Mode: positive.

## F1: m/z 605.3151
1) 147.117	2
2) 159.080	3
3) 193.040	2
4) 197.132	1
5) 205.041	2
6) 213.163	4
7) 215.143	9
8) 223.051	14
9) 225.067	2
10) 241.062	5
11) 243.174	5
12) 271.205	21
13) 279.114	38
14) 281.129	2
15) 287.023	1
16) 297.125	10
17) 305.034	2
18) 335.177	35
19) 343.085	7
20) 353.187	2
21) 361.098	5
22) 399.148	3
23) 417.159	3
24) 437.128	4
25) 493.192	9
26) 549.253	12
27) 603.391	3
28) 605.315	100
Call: Tentative: Bis (2,4-di-tert-butylphenyl) pentaerythritol diphosphite (C33H50O6P2, [M+H]+), c1c(C(C)(C)C)ccc(OP2OCC3(CO2)COP(Oc2ccc(C(C)(C)C)cc2C(C)(C)C)OC3)c1C(C)(C)C, or a close isomer. tR 432 s.
Peak assignments: 605.315 C33H51O6P2+ precursor; 335.177 C19H28O3P+; 279.114 C15H20O3P+; 271.205 C19H27O+; 243.174 C17H23O+; 223.051 C11H12O3P+; 215.143 C15H19O+; 213.163 C16H21+; 159.080 C11H11O+

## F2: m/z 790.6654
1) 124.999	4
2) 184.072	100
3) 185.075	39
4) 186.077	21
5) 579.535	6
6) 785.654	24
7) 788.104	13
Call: Level 3: PC O-37:0 | C45H92NO7P | [M+H]+. tR 433 s.
Peak assignments: 579.535 C37H71O4+; 184.072 C5H15NO4P+

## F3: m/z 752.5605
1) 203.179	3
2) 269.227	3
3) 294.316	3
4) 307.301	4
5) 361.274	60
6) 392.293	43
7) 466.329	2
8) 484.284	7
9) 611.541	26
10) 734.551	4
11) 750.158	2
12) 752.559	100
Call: The ion is C43H79NO7P+. (p = 0.99). tR 436 s.
Peak assignments: 752.559 C43H79NO7P+ precursor; 734.551 C43H77NO6P+ (loss of H2O); 611.541 C41H71O3+; 484.284 C25H43NO6P+; 361.274 C23H37O3+; 307.301 C21H39O+; 294.316 C20H40N+; 269.227 C20H29+; 203.179 C15H23+

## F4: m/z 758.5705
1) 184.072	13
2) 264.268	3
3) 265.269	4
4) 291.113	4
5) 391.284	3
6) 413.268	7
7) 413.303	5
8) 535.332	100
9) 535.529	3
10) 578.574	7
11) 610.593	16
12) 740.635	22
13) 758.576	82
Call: Unknown. tR 439 s.

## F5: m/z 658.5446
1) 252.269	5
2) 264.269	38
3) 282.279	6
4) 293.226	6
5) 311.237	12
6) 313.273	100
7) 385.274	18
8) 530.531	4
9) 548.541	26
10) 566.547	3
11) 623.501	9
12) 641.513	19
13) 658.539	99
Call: The ion is C41H72NO5+. Class: Glycerolipids. (p = 1.00). tR 441 s.
Peak assignments: 658.539 C41H72NO5+ precursor; 641.513 C41H69O5+ (loss of NH3); 623.501 C41H67O4+ (loss of H2O + NH3); 385.274 C25H37O3+; 313.273 C19H37O3+; 311.237 C22H31O+; 293.226 C22H29+; 282.279 C18H36NO+; 264.269 C18H34N+; 252.269 C17H34N+

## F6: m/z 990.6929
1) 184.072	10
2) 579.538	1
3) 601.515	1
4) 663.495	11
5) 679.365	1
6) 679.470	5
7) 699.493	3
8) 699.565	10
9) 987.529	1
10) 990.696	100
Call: Unknown. tR 447 s.

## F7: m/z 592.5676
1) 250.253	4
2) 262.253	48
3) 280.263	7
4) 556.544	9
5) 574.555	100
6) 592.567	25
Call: The ion is C38H74NO3+. (p = 1.00). tR 451 s.
Peak assignments: 592.567 C38H74NO3+ precursor; 574.555 C38H72NO2+ (loss of H2O); 556.544 C38H70NO+ (loss of 2 H2O); 280.263 C18H34NO+; 262.253 C18H32N+; 250.253 C17H32N+

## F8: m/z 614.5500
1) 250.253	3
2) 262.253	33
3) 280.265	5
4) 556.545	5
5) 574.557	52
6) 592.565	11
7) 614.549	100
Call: Likely formula C38H73NO3 ([M+Na]+, ion C38H73NNaO3+). (p = 0.95). tR 451 s.
Peak assignments: 614.549 C38H73NNaO3+ precursor; 280.265 C18H34NO+; 262.253 C18H32N+; 250.253 C17H32N+

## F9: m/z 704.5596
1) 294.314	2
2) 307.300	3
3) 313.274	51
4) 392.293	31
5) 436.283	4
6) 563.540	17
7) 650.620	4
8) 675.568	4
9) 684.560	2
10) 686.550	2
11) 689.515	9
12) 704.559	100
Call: The ion is C39H79NO7P+. (p = 1.00). tR 452 s.
Peak assignments: 704.559 C39H79NO7P+ precursor; 686.550 C39H77NO6P+ (loss of H2O); 563.540 C37H71O3+; 436.283 C21H43NO6P+; 392.293 C20H43NO4P+; 313.274 C19H37O3+; 307.300 C21H39O+

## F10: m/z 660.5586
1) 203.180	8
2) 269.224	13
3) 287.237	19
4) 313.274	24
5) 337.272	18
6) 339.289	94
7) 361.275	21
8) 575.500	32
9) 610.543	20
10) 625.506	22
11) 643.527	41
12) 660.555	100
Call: The ion is C41H74NO5+. (p = 1.00). tR 455 s.
Peak assignments: 660.555 C41H74NO5+ precursor; 643.527 C41H71O5+ (loss of NH3); 610.543 C37H72NO5+ (loss of C4H2); 575.500 C37H67O4+ (loss of C4H7NO); 361.275 C23H37O3+; 339.289 C21H39O3+; 337.272 C21H37O3+; 313.274 C19H37O3+; 287.237 C20H31O+; 203.180 C15H23+

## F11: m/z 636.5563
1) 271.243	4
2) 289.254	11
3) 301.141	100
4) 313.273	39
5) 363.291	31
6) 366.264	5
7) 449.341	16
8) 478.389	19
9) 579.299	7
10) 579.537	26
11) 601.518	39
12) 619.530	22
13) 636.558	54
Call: diacylglycerol; DG 16:0_20:3; C39H70O5; [M+NH4]+. tR 464 s.
Peak assignments: 636.558 C39H74NO5+ precursor; 619.530 C39H71O5+ (loss of NH3); 601.518 C39H69O4+ (loss of H2O + NH3); 579.537 C37H71O4+ (loss of C2H3NO); 478.389 C29H52NO4+; 366.264 C21H36NO4+; 363.291 C23H39O3+; 313.273 C19H37O3+; 289.254 C20H33O+

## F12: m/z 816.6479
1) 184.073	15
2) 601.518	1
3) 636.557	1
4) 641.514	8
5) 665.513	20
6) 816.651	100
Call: Lipid: PC 38:1 (C46H90NO8P, [M+H]+). tR 465 s.
Peak assignments: 816.651 C46H91NO8P+ precursor; 665.513 C36H74O8P+; 636.557 C39H74NO5+; 184.073 C5H15NO4P+

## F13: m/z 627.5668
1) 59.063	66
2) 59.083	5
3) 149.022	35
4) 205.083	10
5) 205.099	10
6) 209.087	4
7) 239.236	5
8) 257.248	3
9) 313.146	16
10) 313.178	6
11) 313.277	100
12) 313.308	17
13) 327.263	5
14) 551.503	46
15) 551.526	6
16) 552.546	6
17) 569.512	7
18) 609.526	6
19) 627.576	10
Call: The ion is C37H75N2O5+. This ion alone may not settle the call. (p = 0.95). tR 471 s.
Peak assignments: 569.512 C35H69O5+ (loss of C2H6N2); 551.503 C35H67O4+ (loss of C2H8N2O); 327.263 C18H35N2O3+; 313.308 C20H41O2+; 313.277 C22H35N+•; 239.236 C16H31O+; 205.083 C7H13N2O5+; 149.022 C8H5O3+

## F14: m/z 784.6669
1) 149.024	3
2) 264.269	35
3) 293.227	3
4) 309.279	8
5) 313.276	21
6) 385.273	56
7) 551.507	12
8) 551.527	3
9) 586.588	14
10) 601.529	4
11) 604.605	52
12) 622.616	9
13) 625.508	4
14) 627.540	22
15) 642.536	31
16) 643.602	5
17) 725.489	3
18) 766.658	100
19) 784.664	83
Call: hexosylceramide; HexCer 18:1;O2/22:0; C46H89NO8; [M+H]+. tR 471 s.
Peak assignments: 784.664 C46H90NO8+ precursor; 766.658 C46H88NO7+ (loss of H2O); 643.602 C43H79O3+; 622.616 C40H80NO3+; 604.605 C40H78NO2+; 551.507 C35H67O4+; 385.273 C25H37O3+; 313.276 C22H35N+•; 309.279 C20H37O2+; 264.269 C18H34N+

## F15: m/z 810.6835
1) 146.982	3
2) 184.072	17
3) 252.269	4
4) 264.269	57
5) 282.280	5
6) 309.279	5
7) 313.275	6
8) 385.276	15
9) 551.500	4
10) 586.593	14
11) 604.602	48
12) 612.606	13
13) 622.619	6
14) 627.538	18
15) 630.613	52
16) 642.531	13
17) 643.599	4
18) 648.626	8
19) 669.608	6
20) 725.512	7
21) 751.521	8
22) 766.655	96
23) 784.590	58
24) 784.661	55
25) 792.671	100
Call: hexosylceramide; HexCer 18:1;O2/24:1; C48H91NO8; [M+H]+. Double-bond positions are not determined. tR 472 s.
Peak assignments: 792.671 C48H90NO7+ (loss of H2O); 784.661 C46H90NO8+ (loss of C2H2); 766.655 C46H88NO7+ (loss of C2H4O); 648.626 C42H82NO3+; 643.599 C43H79O3+; 642.531 C37H72NO7+; 630.613 C46H78+•; 612.606 C42H78NO+; 604.602 C40H78NO2+; 586.593 C40H76NO+; 551.500 C35H67O4+; 385.276 C25H37O3+; 309.279 C20H37O2+; 282.280 C18H36NO+; 264.269 C18H34N+

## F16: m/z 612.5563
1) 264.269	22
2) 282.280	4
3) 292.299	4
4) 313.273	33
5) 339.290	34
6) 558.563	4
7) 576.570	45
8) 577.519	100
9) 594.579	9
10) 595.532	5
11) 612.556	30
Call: The ion is C37H74NO5+. (p = 1.00). tR 479 s.
Peak assignments: 612.556 C37H74NO5+ precursor; 595.532 C37H71O5+ (loss of NH3); 577.519 C37H69O4+ (loss of H2O + NH3); 339.290 C21H39O3+; 313.273 C19H37O3+; 292.299 C20H38N+; 264.269 C18H34N+

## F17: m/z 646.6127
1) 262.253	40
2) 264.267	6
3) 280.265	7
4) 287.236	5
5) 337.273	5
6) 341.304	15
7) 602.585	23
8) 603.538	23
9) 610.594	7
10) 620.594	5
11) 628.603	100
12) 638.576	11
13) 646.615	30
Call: Likely formula C42H79NO3 ([M+H]+, ion C42H80NO3+). (p = 0.94). tR 485 s.
Peak assignments: 646.615 C42H80NO3+ precursor; 628.603 C42H78NO2+ (loss of H2O); 620.594 C40H78NO3+ (loss of C2H2); 610.594 C42H76NO+ (loss of 2 H2O); 602.585 C40H76NO2+ (loss of C2H4O); 341.304 C21H41O3+; 337.273 C21H37O3+; 287.236 C20H31O+; 280.265 C18H34NO+; 264.267 C18H34N+; 262.253 C18H32N+

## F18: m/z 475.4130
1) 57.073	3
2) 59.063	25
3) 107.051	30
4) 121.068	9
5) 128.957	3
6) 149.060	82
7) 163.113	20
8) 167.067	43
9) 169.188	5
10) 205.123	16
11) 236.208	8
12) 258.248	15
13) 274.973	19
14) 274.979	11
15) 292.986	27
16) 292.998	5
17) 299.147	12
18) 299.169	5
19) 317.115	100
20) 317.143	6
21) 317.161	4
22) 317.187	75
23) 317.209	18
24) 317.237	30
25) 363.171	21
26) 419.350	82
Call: No annotation. tR 489 s.

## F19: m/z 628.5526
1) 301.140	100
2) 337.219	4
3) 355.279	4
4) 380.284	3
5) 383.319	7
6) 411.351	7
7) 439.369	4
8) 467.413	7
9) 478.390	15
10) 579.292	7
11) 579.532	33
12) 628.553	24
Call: Unknown. tR 494 s.

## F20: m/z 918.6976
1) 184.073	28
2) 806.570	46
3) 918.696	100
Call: Fragments are those of a phosphatidylcholine. Mass fits PC 46:6, C54H96NO8P, as [M+H]+. Sum composition; the individual chains are not resolved. tR 497 s.
Peak assignments: 918.696 C54H97NO8P+ precursor; 806.570 C46H81NO8P+; 184.073 C5H15NO4P+

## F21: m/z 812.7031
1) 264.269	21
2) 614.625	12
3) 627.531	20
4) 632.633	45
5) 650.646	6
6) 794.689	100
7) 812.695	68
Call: Likely formula C48H93NO8 ([M+H]+, ion C48H94NO8+). (p = 1.00). tR 500 s.
Peak assignments: 812.695 C48H94NO8+ precursor; 794.689 C48H92NO7+ (loss of H2O); 650.646 C42H84NO3+; 632.633 C42H82NO2+; 614.625 C42H80NO+; 264.269 C18H34N+

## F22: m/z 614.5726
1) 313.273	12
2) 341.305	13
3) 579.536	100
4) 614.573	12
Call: Tentative composition C37H76NO5+. tR 505 s.
Peak assignments: 614.573 C37H76NO5+ precursor; 579.536 C37H71O4+ (loss of H2O + NH3); 341.305 C21H41O3+; 313.273 C19H37O3+

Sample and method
Run type: pooled QC
Data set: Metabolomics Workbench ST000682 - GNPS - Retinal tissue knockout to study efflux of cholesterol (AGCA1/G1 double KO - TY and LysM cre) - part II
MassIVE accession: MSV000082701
